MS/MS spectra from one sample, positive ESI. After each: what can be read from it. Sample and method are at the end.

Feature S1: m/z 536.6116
282.282; 5
284.331; 39 "C19H42N+"
534.596; 17
536.612; 1000 "precursor"
Result: Composition C37H78N+; not identified further. Class: Organonitrogen compounds. Eluted at 8.3 min.
Ranked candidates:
  heptadecyl-dimethyl-octadecylazanium, CCCCCCCCCCCCCCCCCC[N+](C)(C)CCCCCCCCCCCCCCCCC as [M]+, p=0.29
  N-methyl-N-octadecyloctadecan-1-amine, CCCCCCCCCCCCCCCCCCN(C)CCCCCCCCCCCCCCCCCC as [M+H]+, p=0.10
  none of these, p=0.61

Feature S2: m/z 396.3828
244.265; 60 "C15H34NO+ loss of C10H16O"
272.294; 21
282.323; 27
296.331; 26
310.346; 1000 "C21H44N+ loss of C4H6O2"
311.349; 204
312.357; 45
328.357; 134 "C21H46NO+ loss of C4H4O"
354.374; 157 "C23H48NO+ loss of C2H2O"
355.380; 37
394.406; 111
Result: Tentative composition C25H50NO2+. Eluted at 9.7 min.

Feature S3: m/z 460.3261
142.053; 139
158.083; 242
168.065; 282
170.080; 162
174.079; 114
184.062; 111 "C8H10NO4+"
186.076; 1000 "C8H12NO4+"
187.077; 85
188.093; 101 "C8H14NO4+"
202.070; 174 "C8H12NO5+"
204.086; 249
216.087; 190 "C9H14NO5+"
396.314; 81 "C23H42NO4+ loss of CH2O2 + H2O"
414.317; 221
415.320; 94
424.305; 168 "C24H42NO5+ loss of 2 H2O"
442.317; 995 "C24H44NO6+ loss of H2O"
443.314; 139
Result: Composition C24H46NO7+; not identified further. Eluted at 5.9 min.

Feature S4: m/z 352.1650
117.060; 56
118.067; 49
120.081; 109 "C8H10N+"
130.068; 174
132.082; 385 "C9H10N+"
133.081; 57
142.068; 60
144.081; 538 "C10H10N+"
145.084; 98
146.060; 79 "C9H8NO+"
158.084; 52
159.092; 1000 "C10H11N2+ loss of C10H11NO3"
160.094; 130
166.048; 65
170.061; 229 "C11H8NO+ loss of C9H14N2O2"
178.055; 69
228.118; 44
234.116; 75
Result: Tentative: Trp-Phe (C20H21N3O3, [M+H]+), c12ccccc1[nH]cc2CC(N)C(=O)NC(Cc1ccccc1)C(=O)O, or a close isomer. Class: Carboxylic acids and derivatives. Eluted at 3.3 min.

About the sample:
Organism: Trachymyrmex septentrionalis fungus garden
Mass spectrometer: maXis
Method: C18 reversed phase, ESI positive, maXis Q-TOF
Extract: dichloromethane:methanol 2:1
Material: fungus garden
Study: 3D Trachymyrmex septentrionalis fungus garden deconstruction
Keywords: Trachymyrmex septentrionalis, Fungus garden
